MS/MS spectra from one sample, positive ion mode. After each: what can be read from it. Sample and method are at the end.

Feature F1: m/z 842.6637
184.073  37% (C5H15NO4P+)
185.076  4%
614.613  2% (C38H80NO4+)
784.588  14% (C44H83NO8P+)
824.714  2%
842.672  100% (C48H93NO8P+ (precursor))
Identity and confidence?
PC 40:2, C48H92NO8P, [M+H]+; phosphatidylcholine by its class-specific fragments. Retention 8.3 min.

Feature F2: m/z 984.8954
599.503  22% (C39H67O4+)
601.518  1% (C39H69O4+)
685.612  5% (C45H81O4+)
687.629  34% (C45H83O4+)
689.645  4% (C45H85O4+)
967.864  12%
984.895  100% (C63H118NO6+ (precursor))
Which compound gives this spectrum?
Composition C63H118NO6+; not identified further. Class: Glycerolipids. (p = 1.00). Retention 11.1 min.

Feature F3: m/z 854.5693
184.074  16% (C5H15NO4P+)
577.519  15% (C37H69O4+)
794.503  1%
836.615  1%
837.551  2%
854.569  100% (C50H81NO8P+ (precursor))
Annotation?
Level 3: PC 42:10 | C50H80NO8P | [M+H]+. Retention 5.7 min.

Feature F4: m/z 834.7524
88.077  23%
88.113  79%
521.459  5% (C33H61O4+)
547.473  13% (C35H63O4+)
549.486  12%
575.503  100% (C37H67O4+)
577.518  11% (C37H69O4+)
603.533  57%
817.687  7%
Best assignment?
Composition C52H100NO6+; not identified further. (p = 0.92). Retention 9.5 min.

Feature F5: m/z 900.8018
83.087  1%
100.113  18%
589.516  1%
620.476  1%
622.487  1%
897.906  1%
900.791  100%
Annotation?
Composition C57H106NO6+; not identified further. (p = 0.94). Retention 9.9 min.

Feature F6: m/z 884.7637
573.488  100% (C37H65O4+)
575.505  27% (C37H67O4+)
599.509  7% (C39H67O4+)
601.520  13% (C39H69O4+)
867.707  24%
Identity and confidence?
C56H102NO6+; most likely C56H98O6 as [M+NH4]+. No structure assigned. Class: Glycerolipids. (p = 0.98). Retention 9.5 min.

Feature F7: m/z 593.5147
137.134  5% (C10H17+)
263.238  16% (C18H31O+)
313.276  32% (C19H37O3+)
337.269  8%
575.508  100% (C37H67O4+)
575.558  4%
593.511  38% (C37H69O5+ (precursor))
What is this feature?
C37H69O5+; most likely C37H68O5 as [M+H]+. No structure assigned. (p = 0.99). Retention 7.6 min.

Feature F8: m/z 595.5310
236.239  6%
313.267  19%
313.282  16%
339.272  7%
577.521  100% (C37H69O4+)
577.573  32%
595.534  64% (C37H71O5+ (precursor))
What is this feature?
C37H71O5+; most likely C37H70O5 as [M+H]+. No structure assigned. (p = 0.94). Retention 8.0 min.

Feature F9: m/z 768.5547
341.305  11% (C21H41O3+)
627.535  100% (C41H71O4+)
768.556  77% (C43H79NO8P+ (precursor))
What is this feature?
Composition C43H79NO8P+; not identified further. (p = 0.99). Retention 7.0 min.

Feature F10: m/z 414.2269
107.087  7% (C8H11+)
119.086  79% (C9H11+)
129.053  6%
133.065  10% (C9H9O+)
135.081  15% (C9H11O+)
199.111  9%
217.124  5%
263.129  28% (C15H19O4+)
397.203  100% (C24H29O5+)
414.229  52% (C24H32NO5+ (precursor))
Best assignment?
Composition C24H32NO5+; not identified further. (p = 0.99). Retention 0.9 min.

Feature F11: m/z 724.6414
425.364  18% (C26H49O4+)
439.380  7% (C27H51O4+)
451.379  19% (C28H51O4+)
453.397  9% (C28H53O4+)
465.394  12% (C29H53O4+)
479.411  9% (C30H55O4+)
535.473  8% (C34H63O4+)
549.488  9% (C35H65O4+)
563.505  11% (C36H67O4+)
724.642  100% (C44H86NO6+ (precursor))
Best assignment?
Level 3: TG 41:1 | C44H82O6 | [M+NH4]+. Sum composition; the individual chains are not resolved. Retention 9.3 min.

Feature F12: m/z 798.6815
264.270  24% (C18H34N+)
600.611  11% (C41H78NO+)
618.620  46% (C41H80NO2+)
636.632  6%
780.674  100% (C47H90NO7+)
798.679  61% (C47H92NO8+ (precursor))
Identity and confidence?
Lipid HexCer 18:1;O2/23:0 (C47H91NO8, [M+H]+), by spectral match. Double-bond positions are not determined. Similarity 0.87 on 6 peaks. Retention 8.0 min.

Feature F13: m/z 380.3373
89.062  19%
133.084  19%
151.096  7%
177.109  5%
177.118  7%
195.123  100% (C8H19O5+)
363.312  65% (C20H43O5+)
380.341  53% (C20H46NO5+ (precursor))
Best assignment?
Composition C20H46NO5+; not identified further. This ion alone may not settle the call. (p = 0.96). Retention 1.7 min.

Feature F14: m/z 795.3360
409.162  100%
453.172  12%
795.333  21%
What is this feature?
Composition C44H52NaO12+; not identified further. (p = 0.96). Retention 0.5 min.

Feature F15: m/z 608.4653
104.108  4% (C5H14NO+)
166.054  1%
184.074  14% (C5H15NO4P+)
531.382  1% (C29H56O6P+)
590.460  12% (C32H65NO6P+)
608.466  100% (C32H67NO7P+ (precursor))
Which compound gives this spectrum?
Level 3: LPC 24:0 | C32H66NO7P | [M+H]+. Branching and the place of the chain on the backbone are not determined. Retention 5.1 min.

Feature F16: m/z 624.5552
325.273  7%
327.290  17% (C20H39O3+)
337.275  10% (C21H37O3+)
339.291  13% (C21H39O3+)
589.520  100% (C38H69O4+)
624.557  19% (C38H74NO5+ (precursor))
What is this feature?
C38H74NO5+; most likely C38H70O5 as [M+NH4]+. No structure assigned. (p = 0.98). Retention 7.8 min.

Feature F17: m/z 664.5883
337.274  7% (C21H37O3+)
339.292  13% (C21H39O3+)
341.306  8% (C21H41O3+)
365.306  8% (C23H41O3+)
367.327  8%
552.334  8%
629.550  100% (C41H73O4+)
646.620  7%
647.568  17%
664.586  37% (C41H78NO5+ (precursor))
Identity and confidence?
C41H78NO5+; most likely C41H74O5 as [M+NH4]+. No structure assigned. (p = 0.97). Retention 8.2 min.

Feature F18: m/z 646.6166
262.252  19%
264.269  31% (C18H34N+)
282.282  5%
610.594  11% (C42H76NO+)
628.603  100% (C42H78NO2+)
646.617  32% (C42H80NO3+ (precursor))
Identity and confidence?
Fragments are those of a ceramide. Mass fits Cer 42:3;O2, C42H79NO3, as [M+H]+. Only the total of carbons and double bonds is known. Retention 8.1 min.

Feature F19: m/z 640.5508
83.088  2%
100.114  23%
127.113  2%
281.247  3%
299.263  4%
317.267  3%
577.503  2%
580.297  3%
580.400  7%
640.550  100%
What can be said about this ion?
Not annotated. Retention 1.8 min.

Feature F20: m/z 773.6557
184.075  9% (C5H15NO4P+)
264.270  4% (C18H34N+)
392.396  3%
614.621  19%
632.635  67% (C42H82NO2+)
755.638  9%
773.654  100% (C44H90N2O6P+ (precursor))
Which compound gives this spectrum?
Composition C44H90N2O6P+; not identified further. Class: Organic phosphoric acids and derivatives. (p = 1.00). Retention 8.3 min.

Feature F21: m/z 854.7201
521.463  2% (C36H59NO+•)
533.459  3% (C34H61O4+)
557.458  7% (C36H61O4+)
559.473  9% (C36H63O4+)
561.490  8% (C36H65O4+)
595.472  5% (C39H63O4+)
597.490  12% (C39H65O4+)
599.503  13% (C39H67O4+)
837.696  8% (C54H93O6+)
854.723  100% (C54H96NO6+ (precursor))
What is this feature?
triacylglycerol; TG 51:6; C54H92O6; [M+NH4]+. Retention 9.7 min.

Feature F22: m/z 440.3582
100.113  21%
133.066  9% (C9H9O+)
177.114  14%
189.124  8%
211.923  9%
283.176  46% (C12H27O7+)
289.139  13%
387.332  8%
423.333  72% (C22H47O7+)
440.361  100% (C22H50NO7+ (precursor))
Annotation?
Composition C22H50NO7+; not identified further. (p = 0.97). Retention 1.1 min.

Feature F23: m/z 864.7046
519.442  18% (C33H59O4+)
543.440  26%
545.457  14% (C35H61O4+)
549.488  11% (C35H65O4+)
551.506  18% (C35H67O4+)
565.482  84% (C35H65O5+)
577.521  61% (C37H69O4+)
591.498  100% (C37H67O5+)
597.490  16% (C39H65O4+)
847.712  38% (C55H93NO5+•)
Identity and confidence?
Composition C55H94NO6+; not identified further. Class: Glycerolipids. (p = 0.99). Retention 9.5 min.

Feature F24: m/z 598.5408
299.259  17% (C18H35O3+)
313.270  10%
325.269  11%
339.290  20% (C21H39O3+)
563.504  100% (C36H67O4+)
598.534  10%
Annotation?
Head-group and chain ions give diacylglycerol: DG 15:0_18:1, C36H68O5, [M+NH4]+. Double-bond positions are not determined. Retention 7.7 min.

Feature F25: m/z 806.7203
88.077  8%
88.113  32%
184.074  21% (C9H12O4+•)
495.446  20%
549.486  19%
575.505  100% (C37H67O4+)
577.519  36% (C37H69O4+)
603.535  16% (C39H71O4+)
702.603  27%
789.656  11%
What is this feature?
Composition C50H96NO6+; not identified further. (p = 0.98). Retention 9.2 min.

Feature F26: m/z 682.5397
293.226  5% (C22H29+)
311.242  8%
337.274  68% (C21H37O3+)
361.279  13% (C26H35N+•)
385.273  8% (C25H37O3+)
622.308  7%
647.505  65% (C43H67O4+)
665.494  18%
665.523  13%
682.542  100% (C43H72NO5+ (precursor))
What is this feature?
Lipid: DG 18:2_22:6 (C43H68O5, [M+NH4]+). Chain lengths come from the fragments; sn-positions and double-bond positions are open. Retention 7.1 min.

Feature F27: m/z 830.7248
533.457  11% (C34H61O4+)
535.472  16% (C34H63O4+)
545.459  4% (C35H61O4+)
559.473  9% (C36H63O4+)
571.471  8% (C37H63O4+)
573.487  16% (C37H65O4+)
585.489  4% (C38H65O4+)
601.519  5% (C39H69O4+)
813.691  8%
830.721  100% (C52H96NO6+ (precursor))
Identity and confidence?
Composition C52H96NO6+; not identified further. (p = 0.99). Retention 9.8 min.

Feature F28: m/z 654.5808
147.118  5% (C11H15+)
161.133  6% (C12H17+)
243.200  4%
247.240  5%
269.206  7%
369.353  100% (C27H45+)
637.299  14%
637.565  13%
654.584  19% (C43H76NO3+ (precursor))
Which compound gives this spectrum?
C43H76NO3+; most likely C43H72O3 as [M+NH4]+. No structure assigned. Class: Steroids and steroid derivatives. (p = 0.96). Retention 9.2 min.

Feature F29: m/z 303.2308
67.052  5%
115.054  5% (C9H7+)
135.078  7%
145.100  4%
171.118  4% (C13H15+)
180.980  4%
187.145  3%
267.213  14% (C20H27+)
285.223  14% (C20H29O+)
303.234  100% (C20H31O2+ (precursor))
What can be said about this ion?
Composition C20H31O2+; not identified further. (p = 0.92). Retention 9.2 min.

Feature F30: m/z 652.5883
339.290  16% (C21H39O3+)
353.306  14% (C22H41O3+)
617.549  100% (C40H73O4+)
634.630  6%
652.590  27% (C40H78NO5+ (precursor))
What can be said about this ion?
C40H78NO5+; most likely C40H74O5 as [M+NH4]+. No structure assigned. (p = 0.99). Retention 8.3 min.

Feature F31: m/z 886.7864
565.518  4%
587.504  10% (C38H67O4+)
589.518  15% (C38H69O4+)
591.535  10% (C38H71O4+)
599.505  11% (C39H67O4+)
601.518  5%
613.521  4% (C40H69O4+)
868.851  13%
869.755  8%
886.786  100% (C56H104NO6+ (precursor))
Identity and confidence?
Composition C56H104NO6+; not identified further. (p = 1.00). Retention 10.3 min.

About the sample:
Run type: pooled QC
Method: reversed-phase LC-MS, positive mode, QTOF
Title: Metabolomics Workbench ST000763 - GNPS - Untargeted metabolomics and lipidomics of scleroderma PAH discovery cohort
Tags: Metabolomics Workbench, ST000763, MS analysis
